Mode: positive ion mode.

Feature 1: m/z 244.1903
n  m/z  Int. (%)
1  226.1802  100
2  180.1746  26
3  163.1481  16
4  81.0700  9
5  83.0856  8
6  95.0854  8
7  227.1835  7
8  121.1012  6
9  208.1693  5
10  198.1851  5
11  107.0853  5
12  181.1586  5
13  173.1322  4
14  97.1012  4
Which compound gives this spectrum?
C13H26NO3+; most likely C13H25NO3 as [M+H]+. No structure assigned. Likely class: Fatty Acyls. Estimated probability 0.98. Elutes at 3.0 min.
Candidates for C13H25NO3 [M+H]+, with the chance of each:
21% 13-amino-13-oxotridecanoic acid, NC(=O)CCCCCCCCCCCC(=O)O (in silico)
79% something else

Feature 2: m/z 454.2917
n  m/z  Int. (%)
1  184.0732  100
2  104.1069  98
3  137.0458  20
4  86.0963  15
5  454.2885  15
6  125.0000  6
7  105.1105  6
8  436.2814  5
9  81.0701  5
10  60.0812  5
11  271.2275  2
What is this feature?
Fragment formulas: 184.0732 C5H15NO4P+, 125.0000 C2H6O4P+, 104.1069 C5H14NO+, 86.0963 C5H12N+. [M+H]+ of LPC 13:0, C21H44NO7P (rule-based lipid annotation). Elutes at 3.7 min.

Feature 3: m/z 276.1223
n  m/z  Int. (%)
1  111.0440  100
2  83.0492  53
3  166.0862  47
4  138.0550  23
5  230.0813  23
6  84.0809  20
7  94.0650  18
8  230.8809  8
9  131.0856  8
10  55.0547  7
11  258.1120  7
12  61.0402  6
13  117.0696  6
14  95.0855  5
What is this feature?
C15H18NO4+; most likely C15H17NO4 as [M+H]+. No structure assigned. Likely class: Benzene and substituted derivatives. Estimated probability 0.98. Elutes at 3.0 min.
Candidates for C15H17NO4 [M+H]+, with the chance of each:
31% ethyl 4-[[5-(hydroxymethyl)furan-2-yl]methylamino]benzoate, CCOC(=O)c1ccc(NCc2ccc(CO)o2)cc1
5% ethyl 3-[[5-(hydroxymethyl)furan-2-yl]methylamino]benzoate, CCOC(=O)c1cccc(NCc2ccc(CO)o2)c1
64% something else

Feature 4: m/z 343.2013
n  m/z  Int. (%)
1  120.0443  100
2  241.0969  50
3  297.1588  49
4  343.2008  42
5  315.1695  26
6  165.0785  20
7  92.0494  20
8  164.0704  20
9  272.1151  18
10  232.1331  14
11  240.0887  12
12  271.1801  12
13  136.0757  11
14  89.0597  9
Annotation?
C20H27N2O3+; most likely C20H26N2O3 as [M+H]+. No structure assigned. Estimated probability 0.95. Elutes at 3.9 min.

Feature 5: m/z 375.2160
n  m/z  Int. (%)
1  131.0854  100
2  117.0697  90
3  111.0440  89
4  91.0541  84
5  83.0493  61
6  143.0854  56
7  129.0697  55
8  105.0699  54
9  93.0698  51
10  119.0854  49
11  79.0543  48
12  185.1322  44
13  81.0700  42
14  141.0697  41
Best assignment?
Composition C22H31O5+; not identified further. Estimated probability 1.00. Elutes at 3.8 min.

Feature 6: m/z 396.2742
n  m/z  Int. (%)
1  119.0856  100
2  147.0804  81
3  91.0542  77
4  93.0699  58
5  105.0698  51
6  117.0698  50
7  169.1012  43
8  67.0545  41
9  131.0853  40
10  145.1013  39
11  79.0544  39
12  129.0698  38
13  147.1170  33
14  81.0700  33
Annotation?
C22H38NO5+; most likely C22H34O5 as [M+NH4]+. No structure assigned. Estimated probability 0.87. Elutes at 3.4 min.

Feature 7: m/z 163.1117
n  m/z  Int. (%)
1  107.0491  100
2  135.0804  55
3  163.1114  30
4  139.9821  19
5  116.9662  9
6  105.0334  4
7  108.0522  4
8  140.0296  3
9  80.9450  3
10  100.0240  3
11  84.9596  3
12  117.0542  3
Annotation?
Composition C11H15O+; not identified further. Estimated probability 0.99. Elutes at 3.1 min.

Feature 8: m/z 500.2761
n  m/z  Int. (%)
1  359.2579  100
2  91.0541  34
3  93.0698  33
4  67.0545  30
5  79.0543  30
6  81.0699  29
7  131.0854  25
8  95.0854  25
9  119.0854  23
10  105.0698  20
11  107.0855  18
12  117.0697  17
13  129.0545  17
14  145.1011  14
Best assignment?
Main product ions: 359.2579 C23H35O3+, 91.0541 C7H7+. lysophosphatidylethanolamine; LPE 20:5; C25H42NO7P; [M+H]+. Elutes at 3.9 min.

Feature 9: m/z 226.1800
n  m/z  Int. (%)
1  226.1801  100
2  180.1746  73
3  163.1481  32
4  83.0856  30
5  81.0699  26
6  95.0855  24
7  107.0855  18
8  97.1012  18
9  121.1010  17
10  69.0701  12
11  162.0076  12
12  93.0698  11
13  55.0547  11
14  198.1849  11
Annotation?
Main product ions: 180.1746 C12H22N+, 163.1481 C12H19+, 83.0856 C6H11+, 81.0699 C6H9+. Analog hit: FA 13:1;O2 | [M+H-H2O]+ | delta -0.9840 | +HN -O. Ion formula C13H24NO2+. Suggests O replaced by NH (such as acid to amide). The link is tentative. Elutes at 3.0 min.

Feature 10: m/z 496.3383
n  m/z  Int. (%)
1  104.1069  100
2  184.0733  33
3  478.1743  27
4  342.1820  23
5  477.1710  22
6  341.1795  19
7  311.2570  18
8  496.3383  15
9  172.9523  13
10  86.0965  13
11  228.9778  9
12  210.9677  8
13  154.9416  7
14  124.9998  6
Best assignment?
lysophosphatidylcholine; LPC 16:0; C24H50NO7P; [M+H]+. Elutes at 3.9 min.

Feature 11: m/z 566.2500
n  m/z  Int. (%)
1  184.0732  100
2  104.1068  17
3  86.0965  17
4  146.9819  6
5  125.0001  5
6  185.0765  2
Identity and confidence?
Composition C26H42NNaO9P+; not identified further. Likely class: Glycerophospholipids. Another ion of the same compound would help confirm this. Estimated probability 0.95. Elutes at 3.9 min.

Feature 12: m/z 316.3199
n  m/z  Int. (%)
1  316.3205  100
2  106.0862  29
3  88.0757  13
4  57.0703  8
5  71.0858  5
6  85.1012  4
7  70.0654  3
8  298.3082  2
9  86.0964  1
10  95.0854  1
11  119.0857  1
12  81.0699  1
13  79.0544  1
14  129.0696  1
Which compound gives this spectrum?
Fragments: 71.0858 C5H11+, 57.0703 C4H9+. Composition C19H42NO2+; not identified further. Estimated probability 1.00. Elutes at 4.0 min.

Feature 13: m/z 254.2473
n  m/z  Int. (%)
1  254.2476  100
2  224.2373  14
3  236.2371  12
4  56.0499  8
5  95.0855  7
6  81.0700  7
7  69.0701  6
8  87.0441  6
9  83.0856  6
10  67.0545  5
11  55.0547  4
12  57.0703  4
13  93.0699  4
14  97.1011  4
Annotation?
Composition C16H32NO+; not identified further. Estimated probability 1.00. Elutes at 3.6 min.

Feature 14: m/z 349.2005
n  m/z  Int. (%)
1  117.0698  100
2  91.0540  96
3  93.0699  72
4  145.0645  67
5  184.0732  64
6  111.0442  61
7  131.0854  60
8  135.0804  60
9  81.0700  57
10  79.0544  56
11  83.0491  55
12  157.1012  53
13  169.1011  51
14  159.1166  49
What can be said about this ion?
Ion C20H29O5+; neutral C20H28O5, RDBE 7; structure open. Elutes at 3.5 min.

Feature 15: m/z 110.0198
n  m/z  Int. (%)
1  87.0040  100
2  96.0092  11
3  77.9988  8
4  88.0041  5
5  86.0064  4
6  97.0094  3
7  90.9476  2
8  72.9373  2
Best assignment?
Unassigned. Elutes at 3.9 min.

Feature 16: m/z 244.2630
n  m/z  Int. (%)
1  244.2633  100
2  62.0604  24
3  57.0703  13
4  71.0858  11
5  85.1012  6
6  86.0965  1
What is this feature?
C15H34NO+; most likely C15H33NO as [M+H]+. No structure assigned. Estimated probability 0.99. Elutes at 3.6 min.
Candidates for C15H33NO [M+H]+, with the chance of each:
16% 2-(tridecan-2-ylamino)ethanol, CCCCCCCCCCCC(C)NCCO
84% something else

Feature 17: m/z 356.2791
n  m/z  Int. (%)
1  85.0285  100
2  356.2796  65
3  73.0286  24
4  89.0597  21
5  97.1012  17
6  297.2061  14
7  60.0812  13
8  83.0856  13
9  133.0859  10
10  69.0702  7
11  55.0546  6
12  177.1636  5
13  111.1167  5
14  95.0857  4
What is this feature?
Fragment formulas: 297.2061 C17H29O4+, 97.1012 C7H13+, 85.0285 C4H5O2+, 83.0856 C6H11+, 73.0286 C3H5O2+, 60.0812 C3H10N+. CAR 13:1, C20H37NO4, [M+H]+; acylcarnitine by its class-specific fragments. Elutes at 3.7 min.

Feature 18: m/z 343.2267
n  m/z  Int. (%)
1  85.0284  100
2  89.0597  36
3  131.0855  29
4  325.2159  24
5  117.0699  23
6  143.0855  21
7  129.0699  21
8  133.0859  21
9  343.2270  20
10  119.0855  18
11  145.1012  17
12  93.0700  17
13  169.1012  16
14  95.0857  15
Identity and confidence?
Composition C22H31O3+; not identified further. Estimated probability 1.00. Elutes at 3.7 min.
Candidates, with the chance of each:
45% Iloprost, CC#CCC(C)C(O)C=CC1C(O)CC2CC(=CCCCC(=O)O)CC21 as [M+H-H2O]+
23% CCC1OC1CC=CCC=CCC=CCC=CC=CC1CCC(=O)O1 as [M+H]+
32% something else

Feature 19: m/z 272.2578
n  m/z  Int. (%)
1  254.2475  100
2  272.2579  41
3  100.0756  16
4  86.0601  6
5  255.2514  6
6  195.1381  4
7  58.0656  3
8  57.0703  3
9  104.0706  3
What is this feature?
C16H34NO2+; most likely C16H33NO2 as [M+H]+. No structure assigned. Estimated probability 0.81. Elutes at 3.6 min.
Candidates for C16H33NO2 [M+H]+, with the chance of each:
11% CCCCCCCCCCCCN1CCOC(O)C1 (in silico)
89% something else

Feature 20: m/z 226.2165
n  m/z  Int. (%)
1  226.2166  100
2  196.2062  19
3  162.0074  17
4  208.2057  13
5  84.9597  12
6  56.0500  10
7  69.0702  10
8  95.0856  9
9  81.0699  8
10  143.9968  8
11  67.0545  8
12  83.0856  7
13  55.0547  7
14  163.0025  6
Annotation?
Main product ions: 208.2057 C14H26N+, 196.2062 C13H26N+, 56.0500 C3H6N+. Composition C14H28NO+; not identified further. Estimated probability 0.97. Elutes at 3.2 min.

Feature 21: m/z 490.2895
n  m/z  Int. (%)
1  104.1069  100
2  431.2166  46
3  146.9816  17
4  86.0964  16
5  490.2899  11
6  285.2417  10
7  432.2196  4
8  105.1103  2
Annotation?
Lipid LPC 14:0 (C22H46NO7P, [M+Na]+), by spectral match. (lysophosphatidylcholine). Elutes at 3.9 min.

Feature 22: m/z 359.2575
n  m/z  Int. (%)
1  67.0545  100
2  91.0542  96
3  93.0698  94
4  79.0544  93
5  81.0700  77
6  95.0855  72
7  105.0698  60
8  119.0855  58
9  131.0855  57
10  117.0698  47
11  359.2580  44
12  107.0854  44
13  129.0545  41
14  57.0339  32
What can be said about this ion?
Composition C23H35O3+; not identified further. Estimated probability 1.00. Elutes at 3.8 min.

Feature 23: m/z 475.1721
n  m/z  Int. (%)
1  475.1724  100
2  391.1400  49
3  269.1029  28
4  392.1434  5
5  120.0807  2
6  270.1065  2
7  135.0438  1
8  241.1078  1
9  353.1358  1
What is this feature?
No annotation. Elutes at 3.0 min.

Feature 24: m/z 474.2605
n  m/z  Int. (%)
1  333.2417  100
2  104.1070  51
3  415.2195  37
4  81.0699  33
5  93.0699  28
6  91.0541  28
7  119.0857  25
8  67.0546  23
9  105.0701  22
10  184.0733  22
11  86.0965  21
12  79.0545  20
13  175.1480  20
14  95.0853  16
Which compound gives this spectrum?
Assigned ions: 333.2417 C21H33O3+, 104.1070 C5H14NO+. Composition C23H41NO7P+; not identified further. Likely class: Glycerophospholipids. Estimated probability 0.98. Elutes at 3.7 min.

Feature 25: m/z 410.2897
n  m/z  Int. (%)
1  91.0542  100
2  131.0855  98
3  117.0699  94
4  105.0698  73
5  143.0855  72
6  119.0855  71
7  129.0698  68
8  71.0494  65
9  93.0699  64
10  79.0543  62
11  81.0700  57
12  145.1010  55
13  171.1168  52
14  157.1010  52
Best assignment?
Assigned ions: 131.0855 C10H11+, 117.0699 C9H9+, 91.0542 C7H7+. Composition C23H40NO5+; not identified further. Estimated probability 1.00. Elutes at 3.7 min.

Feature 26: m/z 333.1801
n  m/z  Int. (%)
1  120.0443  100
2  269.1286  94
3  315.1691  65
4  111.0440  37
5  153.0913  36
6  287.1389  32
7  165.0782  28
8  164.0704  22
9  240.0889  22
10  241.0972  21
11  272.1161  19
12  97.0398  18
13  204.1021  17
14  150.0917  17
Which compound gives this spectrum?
C18H25N2O4+; most likely C18H24N2O4 as [M+H]+. No structure assigned. Estimated probability 0.79. Elutes at 3.4 min.

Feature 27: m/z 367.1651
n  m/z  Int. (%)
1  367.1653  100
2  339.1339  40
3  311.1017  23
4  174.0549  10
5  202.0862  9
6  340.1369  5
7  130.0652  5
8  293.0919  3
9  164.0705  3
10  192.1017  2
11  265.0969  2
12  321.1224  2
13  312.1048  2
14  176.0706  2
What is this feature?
Peaks explained: 339.1339 C19H19N2O4+, 311.1017 C17H15N2O4+, 174.0549 C10H8NO2+. C21H23N2O4+; most likely C21H22N2O4 as [M+H]+. No structure assigned. Likely class: Benzene and substituted derivatives. Estimated probability 1.00. Elutes at 3.2 min.
Candidates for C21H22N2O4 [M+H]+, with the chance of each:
12% CCOC(=O)c1cccc(N=CC=CNc2cccc(C(=O)OCC)c2)c1 (in silico)
9% CCOC(=O)c1ccnc(C2=CCCC2c2cc(C(=O)OCC)ccn2)c1
5% CCOC(=O)c1ccc(N=CC=CNc2ccc(C(=O)OCC)cc2)cc1 (in silico)
74% something else

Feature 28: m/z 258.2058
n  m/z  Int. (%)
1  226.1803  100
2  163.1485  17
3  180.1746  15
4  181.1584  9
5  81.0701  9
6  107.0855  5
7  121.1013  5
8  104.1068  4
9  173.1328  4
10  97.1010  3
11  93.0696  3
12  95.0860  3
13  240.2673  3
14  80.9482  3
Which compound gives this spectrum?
C14H28NO3+; most likely C14H27NO3 as [M+H]+. No structure assigned. Likely class: Fatty Acyls. Estimated probability 0.96. Elutes at 3.6 min.
Candidates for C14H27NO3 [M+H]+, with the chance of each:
9% COC(=O)CCCCCCCCCCCC(N)=O (in silico)
3% 14-amino-14-oxotetradecanoic acid, NC(=O)CCCCCCCCCCCCC(=O)O (in silico)
88% something else

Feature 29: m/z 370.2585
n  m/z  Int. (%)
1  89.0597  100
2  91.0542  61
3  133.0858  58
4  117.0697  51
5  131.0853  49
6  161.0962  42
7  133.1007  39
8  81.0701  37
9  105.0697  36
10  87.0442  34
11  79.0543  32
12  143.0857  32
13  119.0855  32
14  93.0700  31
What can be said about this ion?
Composition C20H36NO5+; not identified further. Estimated probability 0.99. Elutes at 3.1 min.

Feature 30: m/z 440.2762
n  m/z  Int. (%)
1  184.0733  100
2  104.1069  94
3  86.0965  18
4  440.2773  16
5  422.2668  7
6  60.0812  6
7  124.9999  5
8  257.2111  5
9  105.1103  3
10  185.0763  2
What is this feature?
Main product ions: 422.2668 C20H41NO6P+, 184.0733 C5H15NO4P+, 124.9999 C2H6O4P+, 104.1069 C5H14NO+, 86.0965 C5H12N+, 60.0812 C3H10N+. [M+H]+ of LPC 12:0, C20H42NO7P (rule-based lipid annotation). Elutes at 3.5 min.

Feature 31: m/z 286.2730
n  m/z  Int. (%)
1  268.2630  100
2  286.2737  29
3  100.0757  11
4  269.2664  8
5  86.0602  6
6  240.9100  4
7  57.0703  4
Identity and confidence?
C17H36NO2+; most likely C17H35NO2 as [M+H]+. No structure assigned. Estimated probability 0.88. Elutes at 3.8 min.

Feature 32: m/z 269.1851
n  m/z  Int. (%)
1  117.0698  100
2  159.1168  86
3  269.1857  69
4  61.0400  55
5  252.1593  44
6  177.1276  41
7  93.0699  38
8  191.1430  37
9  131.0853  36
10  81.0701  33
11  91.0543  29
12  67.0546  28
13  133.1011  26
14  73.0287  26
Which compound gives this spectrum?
Tentative composition C14H25N2O3+. Estimated probability 0.69. Elutes at 3.1 min.

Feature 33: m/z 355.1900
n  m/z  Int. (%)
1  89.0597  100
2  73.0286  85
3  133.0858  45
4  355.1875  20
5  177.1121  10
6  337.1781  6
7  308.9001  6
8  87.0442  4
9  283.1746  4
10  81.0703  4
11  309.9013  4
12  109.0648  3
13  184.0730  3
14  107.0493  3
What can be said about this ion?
Fragment formulas: 87.0442 C4H7O2+, 73.0286 C3H5O2+. Composition C22H27O4+; not identified further. Estimated probability 0.93. Elutes at 3.6 min.

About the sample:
Source given for the study: environmental samples
Acquired on: Q Exactive
Preparation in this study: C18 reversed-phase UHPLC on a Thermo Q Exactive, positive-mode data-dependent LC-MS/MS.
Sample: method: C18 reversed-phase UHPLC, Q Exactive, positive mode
Study: EMP 500 Metabolomics
Keywords: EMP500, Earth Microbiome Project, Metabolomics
